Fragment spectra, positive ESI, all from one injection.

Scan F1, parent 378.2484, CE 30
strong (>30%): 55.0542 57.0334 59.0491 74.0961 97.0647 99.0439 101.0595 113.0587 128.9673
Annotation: The ion is C18H36NO7+. (p = 0.98). Observed at 1759 s.
Peaks: 113.0587 C6H9O2+; 101.0595 C5H9O2+; 99.0439 C5H7O2+; 97.0647 C6H9O+; 59.0491 C3H7O+; 57.0334 C3H5O+; 55.0542 C4H7+

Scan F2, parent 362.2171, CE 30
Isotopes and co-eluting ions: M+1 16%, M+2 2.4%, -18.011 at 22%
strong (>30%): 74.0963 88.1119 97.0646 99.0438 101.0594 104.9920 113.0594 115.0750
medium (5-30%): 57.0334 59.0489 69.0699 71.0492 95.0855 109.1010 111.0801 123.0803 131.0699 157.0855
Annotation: The ion is C17H32NO7+. (p = 0.98). Observed at 1759 s.
Peaks: 157.0855 C8H13O3+; 131.0699 C6H11O3+; 123.0803 C8H11O+; 115.0750 C6H11O2+; 113.0594 C6H9O2+; 111.0801 C7H11O+; 109.1010 C8H13+; 101.0594 C5H9O2+; 99.0438 C5H7O2+; 97.0646 C6H9O+; 95.0855 C7H11+; 71.0492 C4H7O+; 69.0699 C5H9+; 59.0489 C3H7O+; 57.0334 C3H5O+

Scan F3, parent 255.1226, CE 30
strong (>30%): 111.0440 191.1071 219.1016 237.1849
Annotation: The ion is C13H19O5+. (p = 0.90). Observed at 1758 s.
Ranked candidates for C13H18O5 [M+H]+: CC(=O)C(CC(=O)O)C1=C(O)CC(C)(C)CC1=O, p=0.26; Phomalone, CCCC(=O)c1c(OC)cc(O)c(CCO)c1O, p=0.06; 3-(4,4-dimethyl-2,6-dioxocyclohexyl)-4-oxopentanoic acid, CC(=O)C(CC(=O)O)C1C(=O)CC(C)(C)CC1=O, p=0.04; not listed, p=0.64
Peaks: 219.1016 C13H15O3+ (loss of 2 H2O); 191.1071 C12H15O2+ (loss of CH2O2 + H2O); 111.0440 C6H7O2+ (loss of C7H12O3)

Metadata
Sample origin: Caenorhabditis elegans
MS platform: Thermo Orbitrap ID-X Tribrid
Sample metadata: time: day 1 adult; genotype: osm-8(dr170) mutant; medium: NGM plates with OP50, 51 mM NaCl; material: whole worms (day 1 adults); method: positive mode lipidomics, C18; chromatography: Reversed phase; Thermo Accucore Vanquish C18+ UHPLC (100 x 2.1mm, 1.5um)
Data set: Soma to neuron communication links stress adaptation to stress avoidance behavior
